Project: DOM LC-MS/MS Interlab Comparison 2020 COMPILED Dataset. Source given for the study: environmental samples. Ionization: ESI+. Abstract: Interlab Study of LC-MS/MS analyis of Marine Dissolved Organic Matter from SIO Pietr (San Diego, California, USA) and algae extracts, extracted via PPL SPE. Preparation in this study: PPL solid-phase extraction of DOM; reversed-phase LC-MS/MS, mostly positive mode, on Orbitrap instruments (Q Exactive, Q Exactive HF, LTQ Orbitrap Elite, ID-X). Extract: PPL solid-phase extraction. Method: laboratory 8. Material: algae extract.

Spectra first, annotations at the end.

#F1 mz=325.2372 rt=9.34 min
strong (>30%): 325.2370 [C19H33O4+ precursor] 95.0860 [C7H11+] 109.1016 [C8H13+] 125.0962 [C8H13O+] 81.0705 [C6H9+] 93.0703 [C7H9+] 135.1168 [C10H15+] 67.0549 [C5H7+] 219.8736 107.0859 [C8H11+] 121.1013 [C9H13+] 251.2004 [C16H27O2+ loss of C3H6O2] 275.2006 [C18H27O2+ loss of CH6O2]
medium (5-30%): 289.2159 [C19H29O2+ loss of 2 H2O] 119.0858 [C9H11+] 69.0706 [C5H9+] 233.1901 [C16H25O+ loss of C3H8O3] 79.0548 [C6H7+] 97.1017 [C7H13+] 307.2268 [C19H31O3+ loss of H2O] 83.0861 [C6H11+] 215.1796 [C16H23+] 205.1950 [C15H25+] 257.1902 [C18H25O+ loss of CH8O3] 137.0961 [C9H13O+] 147.1169 [C11H15+] 149.1325 [C11H17+] 155.1067 [C9H15O2+]
#F2 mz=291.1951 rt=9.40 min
strong (>30%): 273.1846 [C18H25O2+ loss of H2O]
medium (5-30%): 161.0960 [C11H13O+] 245.1899 [C17H25O+ loss of CH2O2] 291.1939 [C18H27O3+ precursor] 216.0740 145.1011 [C11H13+] 133.1012 [C10H13+] 255.1741 [C18H23O+ loss of 2 H2O] 107.0858 [C8H11+]
weak (<5%): 93.0703 [C7H9+] 227.1792 [C17H23+ loss of CH2O2 + H2O] 175.1116 119.0859 95.0860 147.0805 171.1167 157.1012 159.1167 81.0705 105.0702 147.1169 131.0856 109.1015 237.1635 161.1320 173.1327 217.1951 121.1011
#F3 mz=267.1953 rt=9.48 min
strong (>30%): 267.1952 [C16H27O3+ precursor] 249.1847 [C16H25O2+ loss of H2O]
medium (5-30%): 225.1848 [C14H25O2+ loss of C2H2O] 95.0861 [C7H11+] 220.9544 149.0597 81.0703 [C6H9+] 239.2002 [C15H27O2+ loss of CO] 220.9421 133.1012 [C10H13+] 221.1899 [C15H25O+ loss of CH2O2] 125.0962 [C8H13O+] 109.1014 [C8H13+] 119.0855 [C9H11+] 83.0859 [C6H11+] 107.0858 [C8H11+] 93.0703 [C7H9+] 231.1737 109.0651 [C7H9O+] 69.0705 [C5H9+] 151.0752 [C9H11O2+]
weak (<5%): 105.0702 [C8H9+] 121.1013 [C9H13+] 97.1014 [C7H13+] 123.0805 [C8H11O+] 253.1421 220.9200 207.1741 [C14H23O+ loss of C2H4O2]
#F4 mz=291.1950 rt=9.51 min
strong (>30%): 273.1847 [C18H25O2+ loss of H2O]
medium (5-30%): 245.1900 [C17H25O+ loss of CH2O2] 291.1946 [C18H27O3+ precursor] 161.0960 [C11H13O+] 216.0742 133.1012 [C10H13+] 255.1742 [C18H23O+ loss of 2 H2O] 107.0858 [C8H11+] 175.1117 [C12H15O+] 135.0806 [C9H11O+] 145.1012 [C11H13+] 93.0703 [C7H9+] 147.0803 [C10H11O+] 119.0859 [C9H11+] 147.1168 [C11H15+] 95.0860 [C7H11+]
weak (<5%): 105.0703 [C8H9+] 227.1796 [C17H23+ loss of CH2O2 + H2O] 157.1011 [C12H13+] 149.0961 [C10H13O+] 131.0855 [C10H11+] 81.0705 [C6H9+] 121.1012 [C9H13+] 91.0548 [C7H7+] 67.0549 [C5H7+] 173.0961 137.0961 79.0547
#F5 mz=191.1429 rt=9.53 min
strong (>30%): 191.1430 [C13H19O+ precursor] 123.0806 [C8H11O+ loss of C5H8] 135.0805 [C9H11O+ loss of C4H8] 173.1325 [C13H17+ loss of H2O] 71.0498 [C4H7O+]
medium (5-30%): 131.0856 [C10H11+ loss of C3H8O] 121.1014 [C9H13+ loss of C4H6O] 133.1013 [C10H13+ loss of C3H6O] 109.0651 [C7H9O+ loss of C6H10] 109.1015 [C8H13+ loss of C5H6O] 149.1325 [C11H17+ loss of C2H2O] 107.0859 [C8H11+ loss of C5H8O] 147.1168 [C11H15+ loss of C2H4O] 105.0702 [C8H9+ loss of C5H10O] 95.0860 [C7H11+ loss of C6H8O]
weak (<5%): 85.0653 [C5H9O+] 149.0962 [C10H13O+ loss of C3H6] 93.0704 145.1012 97.0652 119.0858 158.1088 95.0495 81.0705 67.0548 69.0707 135.1169 163.1482
#F6 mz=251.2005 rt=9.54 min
strong (>30%): 251.2003 [C16H27O2+ precursor] 113.0963 [C7H13O+] 121.1014 [C9H13+] 85.1017 [C6H13+] 95.0859 [C7H11+] 123.0805 [C8H11O+]
medium (5-30%): 81.0705 [C6H9+] 93.0703 [C7H9+] 109.1015 [C8H13+] 233.1899 [C16H25O+ loss of H2O] 107.0859 [C8H11+] 97.0652 [C6H9O+] 67.0549 [C5H7+] 215.1795 [C16H23+ loss of 2 H2O] 135.1168 [C10H15+] 133.1012 [C10H13+] 119.0858 [C9H11+] 167.1430 [C11H19O+ loss of C5H8O] 233.1533 149.0234 105.0703 [C8H9+] 57.0706 [C4H9+] 149.0963 [C10H13O+] 191.1791 [C14H23+ loss of C2H4O2] 145.1012 159.1166 123.1169 [C9H15+] 137.0961 [C9H13O+]
#F7 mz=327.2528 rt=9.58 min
strong (>30%): 95.0859 [C7H11+] 217.1951 [C16H25+] 81.0705 [C6H9+] 327.2533 [C19H35O4+ precursor] 109.1015 [C8H13+] 235.2056 [C16H27O+ loss of C3H8O3] 67.0549 [C5H7+] 135.1171 [C10H15+] 121.1013 [C9H13+] 97.1017 [C7H13+] 119.0857 [C9H11+] 69.0706 [C5H9+] 107.0859 [C8H11+] 133.1012 [C10H13+] 271.2264 [C16H31O3+ loss of C3H4O] 161.1324 [C12H17+] 83.0860 [C6H11+] 99.0809 [C6H11O+]
medium (5-30%): 309.2414 123.1173 [C9H15+] 71.0862 [C5H11+] 151.1481 [C11H19+] 291.1943 93.0704 [C7H9+] 57.0706 [C4H9+] 147.1167 [C11H15+] 97.0651 [C6H9O+] 125.0962 [C8H13O+]
#F8 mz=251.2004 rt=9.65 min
strong (>30%): 251.2002 [C16H27O2+ precursor] 95.0860 [C7H11+] 81.0705 [C6H9+]
medium (5-30%): 109.1016 [C8H13+] 233.1897 [C16H25O+ loss of H2O] 67.0549 [C5H7+] 133.1013 [C10H13+] 121.1014 [C9H13+] 93.0704 [C7H9+] 123.1169 [C9H15+] 107.0859 [C8H11+] 215.1795 [C16H23+ loss of 2 H2O] 85.0654 [C5H9O+] 147.1168 [C11H15+] 57.0707 [C4H9+] 135.1168 [C10H15+] 149.0965 [C10H13O+] 191.1798 [C14H23+ loss of C2H4O2] 97.0653 [C6H9O+] 123.0808 [C8H11O+] 159.1169 71.0862 [C5H11+] 119.0855 [C9H11+] 149.1328 [C11H17+] 109.0652 [C7H9O+] 145.1014 99.0809 [C6H11O+] 167.1431 [C11H19O+ loss of C5H8O]
#F9 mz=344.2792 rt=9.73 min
strong (>30%): 89.0602 81.0704 [C6H9+] 109.1015 [C8H13+] 295.1899 267.1947 121.1013 [C9H13+] 125.0965 [C8H13O+] 95.0857 [C7H11+] 97.0654 [C6H9O+] 303.1760 67.0549 [C5H7+] 308.2304 259.1142 179.1071 [C11H15O2+] 75.8930 173.1332 [C13H17+]
#F10 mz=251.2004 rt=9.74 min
strong (>30%): 251.2001 [C16H27O2+ precursor]
medium (5-30%): 95.0860 [C7H11+] 81.0704 [C6H9+] 233.1898 [C16H25O+ loss of H2O] 93.0703 [C7H9+] 109.1016 [C8H13+] 113.0964 [C7H13O+] 215.1799 [C16H23+ loss of 2 H2O] 121.1015 [C9H13+] 107.0861 [C8H11+] 67.0549 [C5H7+] 69.0705 [C5H9+] 85.1016 [C6H13+] 123.1168 [C9H15+] 133.1011 [C10H13+] 159.1167 57.0706 [C4H9+] 177.1272 [C12H17O+ loss of C4H10O] 71.0861 [C5H11+] 191.1790 [C14H23+ loss of C2H4O2] 149.1323 [C11H17+] 83.0861 [C6H11+] 149.0959 [C10H13O+] 109.0651 [C7H9O+] 123.0808 [C8H11O+] 119.0857 [C9H11+] 135.1168 [C10H15+] 165.1274 [C11H17O+ loss of C5H10O]
#F11 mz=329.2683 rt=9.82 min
strong (>30%): 219.2106 [C16H27+] 237.2211 [C16H29O+ loss of C3H8O3] 121.1013 [C9H13+] 311.2579 [C19H35O3+ loss of H2O] 135.1168 [C10H15+] 81.0704 [C6H9+] 95.0860 [C7H11+] 83.0861 [C6H11+] 109.1015 [C8H13+] 69.0706 [C5H9+] 251.2004 [C16H27O2+ loss of C3H10O2] 149.1325 [C11H17+]
medium (5-30%): 97.1016 [C7H13+] 123.1170 [C9H15+] 67.0549 [C5H7+] 107.0859 [C8H11+] 137.1325 [C10H17+] 93.0703 [C7H9+] 57.0706 [C4H9+] 163.1482 [C12H19+] 255.2317 [C16H31O2+ loss of C3H6O2] 97.0652 [C6H9O+] 55.0550 [C4H7+] 71.0862 [C5H11+] 111.0808 [C7H11O+] 111.1171 [C8H15+] 79.0549 [C6H7+] 125.0963 [C8H13O+]
#F12 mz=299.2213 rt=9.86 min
strong (>30%): 221.1900 [C15H25O+ loss of C2H6O3] 113.0964 [C7H13O+] 249.1848 [C16H25O2+ loss of CH6O2] 267.1956 [C16H27O3+ loss of CH4O] 93.0704 [C7H9+] 85.1017 [C6H13+] 81.0705 [C6H9+] 203.1797 [C15H23+ loss of C2H8O4]
medium (5-30%): 281.2110 [C17H29O3+ loss of H2O] 151.1118 [C10H15O+] 100.0761 99.0808 [C6H11O+] 95.0860 [C7H11+] 133.1011 [C10H13+] 57.0706 [C4H9+] 109.1014 [C8H13+] 119.0857 [C9H11+] 169.1223 [C10H17O2+] 107.0859 [C8H11+] 299.2181 165.1273 [C11H17O+] 91.0547 [C7H7+] 135.1173 [C10H15+] 67.0550 [C5H7+] 69.0706 [C5H9+] 137.0960 [C9H13O+] 135.0806 [C9H11O+] 121.1015 [C9H13+]
#F13 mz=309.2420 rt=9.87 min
strong (>30%): 193.1222 [C12H17O2+] 291.1950 277.2160 [C18H29O2+ loss of CH4O] 309.2419 [C19H33O3+ precursor] 81.0705 [C6H9+] 95.0859 [C7H11+]
medium (5-30%): 99.0808 [C6H11O+] 121.1013 [C9H13+] 71.0862 [C5H11+] 93.0703 [C7H9+] 67.0549 [C5H7+] 151.1116 [C10H15O+] 107.0859 [C8H11+] 133.1011 [C10H13+] 109.1015 [C8H13+] 259.2054 [C18H27O+ loss of CH6O2] 83.0860 [C6H11+] 163.1115 [C11H15O+] 135.1168 [C10H15+] 97.1018 [C7H13+] 147.1166 [C11H15+] 165.1274 [C11H17O+] 125.0961 [C8H13O+] 291.2318 [C19H31O2+ loss of H2O] 263.2009 [C17H27O2+ loss of C2H6O] 69.0705 [C5H9+] 161.1326 [C12H17+] 145.1013 [C11H13+]
#F14 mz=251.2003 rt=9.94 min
strong (>30%): 251.2001 [C16H27O2+ precursor] 95.0859 [C7H11+] 109.1014 [C8H13+] 81.0704 [C6H9+] 215.9865 125.0962 [C8H13O+] 67.0549 [C5H7+]
medium (5-30%): 123.1169 [C9H15+] 233.1900 [C16H25O+ loss of H2O] 135.1169 [C10H15+] 121.1014 [C9H13+] 93.0703 [C7H9+] 205.1947 [C15H25+ loss of CH2O2] 107.0858 [C8H11+] 97.1016 [C7H13+] 215.1794 [C16H23+ loss of 2 H2O] 149.1322 [C11H17+] 191.1793 [C14H23+ loss of C2H4O2] 149.0959 [C10H13O+] 79.0547 [C6H7+] 215.9997 83.0858 [C6H11+] 145.1010 69.0704 [C5H9+] 55.0549 [C4H7+] 177.1635 [C13H21+ loss of C3H6O2] 219.1741 [C15H23O+ loss of CH4O] 173.1321 [C13H17+ loss of C3H10O2]
#F15 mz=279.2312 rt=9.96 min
strong (>30%): 279.2317 [C18H31O2+ precursor] 81.0704 [C6H9+] 95.0860 [C7H11+] 247.1689 109.1014 [C8H13+] 67.0549 [C5H7+]
medium (5-30%): 135.1170 [C10H15+] 69.0705 [C5H9+] 93.0704 [C7H9+] 121.1011 [C9H13+] 107.0859 [C8H11+] 153.1275 [C10H17O+] 261.2214 [C18H29O+ loss of H2O] 177.1639 [C13H21+] 123.1170 [C9H15+] 83.0861 [C6H11+] 145.1012 [C11H13+] 57.0706 [C4H9+] 71.0861 [C5H11+] 149.0963 [C10H13O+] 133.1014 [C10H13+] 219.1745 [C15H23O+ loss of C3H8O] 159.1169 97.1016 [C7H13+] 243.2109 [C18H27+ loss of 2 H2O] 55.0550 [C4H7+] 173.1324 201.1635 [C15H21+ loss of C3H10O2]
#F16 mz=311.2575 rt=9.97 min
strong (>30%): 311.2577 [C19H35O3+ precursor]
medium (5-30%): 69.0705 [C5H9+] 81.0704 [C6H9+] 83.0861 [C6H11+] 95.0860 [C7H11+] 97.1016 [C7H13+] 121.1013 [C9H13+] 135.1168 [C10H15+] 67.0549 [C5H7+] 55.0550 [C4H7+] 109.1015 [C8H13+] 237.2210 [C16H29O+ loss of C3H6O2] 57.0342 [C3H5O+] 93.0703 [C7H9+] 107.0859 [C8H11+] 57.0706 [C4H9+] 219.2105 [C16H27+ loss of C3H8O3]
weak (<5%): 123.1170 [C9H15+] 149.1326 [C11H17+] 71.0862 [C5H11+] 97.0652 [C6H9O+] 111.1171 [C8H15+] 137.1325 [C10H17+] 79.0549 [C6H7+] 111.0807 [C7H11O+] 85.1018 [C6H13+] 163.1479 [C12H19+] 125.0961 [C8H13O+]
#F17 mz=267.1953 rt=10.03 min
strong (>30%): 235.1691 [C15H23O2+ loss of CH4O] 109.0651 [C7H9O+] 81.0705 [C6H9+]
medium (5-30%): 107.0859 [C8H11+] 119.0858 [C9H11+] 95.0860 [C7H11+] 133.1012 [C10H13+] 199.1482 [C15H19+ loss of CH8O3] 93.0704 [C7H9+] 121.1014 [C9H13+] 267.1950 [C16H27O3+ precursor] 217.1586 [C15H21O+ loss of CH6O2] 189.1637 [C14H21+ loss of C2H6O3] 203.1278 125.0963 [C8H13O+] 83.0861 [C6H11+] 175.1483 [C13H19+ loss of C3H8O3] 109.1016 [C8H13+] 79.0549 [C6H7+] 67.0549 [C5H7+] 179.1430 [C12H19O+ loss of C4H8O2] 135.0804 [C9H11O+] 97.1016 [C7H13+] 123.0806 [C8H11O+] 69.0706 [C5H9+] 135.1169 [C10H15+] 207.1743 [C14H23O+ loss of C2H4O2] 105.0702 [C8H9+]
#F18 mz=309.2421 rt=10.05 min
strong (>30%): 277.2158 [C18H29O2+ loss of CH4O] 309.2420 [C19H33O3+ precursor] 291.1950 218.9775 81.0705 [C6H9+] 95.0859 [C7H11+] 109.1015 [C8H13+] 67.0549 [C5H7+] 83.0861 [C6H11+]
medium (5-30%): 107.0859 [C8H11+] 121.1014 [C9H13+] 93.0704 [C7H9+] 135.1170 [C10H15+] 97.1017 [C7H13+] 273.1847 263.2005 [C17H27O2+ loss of C2H6O] 113.0964 [C7H13O+] 109.0650 [C7H9O+] 151.1119 [C10H15O+] 193.1228 [C12H17O2+] 291.2315 [C19H31O2+ loss of H2O] 85.1017 [C6H13+] 125.0962 [C8H13O+] 137.0597 [C8H9O2+] 147.1169 [C11H15+] 99.0808 [C6H11O+] 69.0705 [C5H9+] 161.1324 [C12H17+]
#F19 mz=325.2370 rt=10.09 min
strong (>30%): 293.2108 [C18H29O3+ loss of CH4O] 137.0961 [C9H13O+]
medium (5-30%): 275.2006 [C18H27O2+ loss of CH6O2] 141.0910 [C8H13O2+] 81.0705 [C6H9+] 95.0860 [C7H11+] 85.0654 [C5H9O+] 307.2264 [C19H31O3+ loss of H2O] 57.0706 [C4H9+] 123.0806 [C8H11O+] 191.1431 [C13H19O+] 133.1013 [C10H13+] 107.0860 [C8H11+] 173.1326 [C13H17+] 109.1015 [C8H13+] 93.0704 [C7H9+] 151.1116 [C10H15O+] 135.0806 [C9H11O+] 325.2382 [C19H33O4+ precursor] 99.0808 [C6H11O+] 147.1168 [C11H15+] 67.0549 [C5H7+] 125.0963 [C8H13O+] 113.0964 [C7H13O+] 169.1222 [C10H17O2+] 177.1276 [C12H17O+] 135.1171 [C10H15+] 119.0856 [C9H11+]
#F20 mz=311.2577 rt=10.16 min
strong (>30%): 311.2576 [C19H35O3+ precursor] 279.2318 [C18H31O2+ loss of CH4O] 95.0859 [C7H11+] 81.0704 [C6H9+] 69.0705 [C5H9+]
medium (5-30%): 67.0549 [C5H7+] 83.0861 [C6H11+] 97.1017 [C7H13+] 109.1016 [C8H13+] 121.1015 [C9H13+] 107.0858 [C8H11+] 93.0703 [C7H9+] 149.1327 [C11H17+] 135.1169 [C10H15+] 125.0962 [C8H13O+] 261.2211 [C18H29O+ loss of CH6O2] 279.1959 123.1168 [C9H15+] 57.0706 [C4H9+] 71.0861 [C5H11+] 99.0808 [C6H11O+] 293.2109 275.2004 139.1115 [C9H15O+] 293.2468 113.0963 [C7H13O+] 137.1325 [C10H17+] 55.0549 [C4H7+]
#F21 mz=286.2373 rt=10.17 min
strong (>30%): 269.2109 [C16H29O3+ loss of NH3] 251.2002 [C16H27O2+ loss of H2O + NH3] 155.1430 [C10H19O+]
medium (5-30%): 223.2054 [C15H27O+ loss of CH5NO2] 95.0860 [C7H11+] 205.1954 [C15H25+ loss of CH7NO3] 71.0862 [C5H11+] 81.0704 [C6H9+] 220.9396 79.0548 [C6H7+] 220.9670 135.1169 [C10H15+] 97.0651 [C6H9O+] 85.1017 [C6H13+] 69.0705 [C5H9+] 57.0706 [C4H9+] 220.9559
weak (<5%): 220.9772 121.1012 [C9H13+] 107.0859 [C8H11+] 233.1901 [C16H25O+ loss of 2 H2O + NH3] 137.1324 220.9223 109.1017 232.2310 186.9013 215.1796 67.9144
#F22 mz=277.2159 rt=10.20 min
strong (>30%): 277.2158 [C18H29O2+ precursor] 95.0860 [C7H11+]
medium (5-30%): 113.0963 [C7H13O+] 93.0704 [C7H9+] 121.1014 [C9H13+] 135.1169 [C10H15+] 107.0857 [C8H11+] 259.2054 [C18H27O+ loss of H2O] 81.0704 [C6H9+] 149.1322 [C11H17+] 69.0705 [C5H9+] 105.0701 [C8H9+] 109.1015 [C8H13+] 119.0858 [C9H11+] 241.1950 [C18H25+ loss of 2 H2O] 133.1011 [C10H13+] 147.1168 [C11H15+] 79.0547 [C6H7+] 67.0549 [C5H7+] 173.1324 [C13H17+]
weak (<5%): 57.0705 [C4H9+] 236.2007 163.1115 [C11H15O+] 161.1322 [C12H17+] 71.0861 [C5H11+] 123.1169 [C9H15+] 159.1013 185.1332

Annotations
F1 (325.2372): Ion formula C19H33O4+; adduct and structure open.
F2 (291.1951): Ion formula C18H27O3+; adduct and structure open. Estimated probability 1.00.
F3 (267.1953): Ion formula C16H27O3+; adduct and structure open. Estimated probability 0.99.
F4 (291.1950): Ion formula C18H27O3+; adduct and structure open.
F5 (191.1429): Ion formula C13H19O+; adduct and structure open.
Possible structures for C13H18O [M+H]+ (probability): 4-(2,6,6-trimethylcyclohex-2-en-1-ylidene)but-3-en-2-one, CC(=O)C=C=C1C(C)=CCCC1(C)C (0.06) | 4-(6,6-dimethyl-2-bicyclo[3.1.1]hept-2-enyl)but-3-en-2-one, CC(=O)C=CC1=CCC2CC1C2(C)C (0.04) | other (0.90)
F6 (251.2005): Ion formula C16H27O2+; adduct and structure open.
F7 (327.2528): Ion formula C19H35O4+; adduct and structure open.
F8 (251.2004): Ion formula C16H27O2+; adduct and structure open. Likely class: Fatty Acyls. Estimated probability 1.00.
F9 (344.2792): Ion formula C19H38NO4+; adduct and structure open. Estimated probability 0.96.
F10 (251.2004): Ion formula C16H27O2+; adduct and structure open. Estimated probability 1.00.
F11 (329.2683): Ion formula C19H37O4+; adduct and structure open.
F12 (299.2213): Ion C17H31O4+, likely [M+H]+ of C17H30O4; structure open. Estimated probability 0.95.
F13 (309.2420): Ion formula C19H33O3+; adduct and structure open. Likely class: Fatty Acyls. Estimated probability 1.00.
F14 (251.2003): Ion formula C16H27O2+; adduct and structure open.
F15 (279.2312): Ion formula C18H31O2+; adduct and structure open.
F16 (311.2575): Ion formula C19H35O3+; adduct and structure open. Likely class: Glycerolipids. May be an in-source fragment.
F17 (267.1953): Ion formula C16H27O3+; adduct and structure open. Estimated probability 0.99.
F18 (309.2421): Ion formula C19H33O3+; adduct and structure open. Estimated probability 1.00.
F19 (325.2370): Ion C19H33O4+, likely [M+H]+ of C19H32O4; structure open.
F20 (311.2577): Ion formula C19H35O3+; adduct and structure open. May be an in-source fragment. Estimated probability 1.00.
F21 (286.2373): Ion C16H32NO3+, likely [M+NH4]+ of C16H28O3; structure open. Estimated probability 0.93.
F22 (277.2159): Ion formula C18H29O2+; adduct and structure open. Estimated probability 1.00.
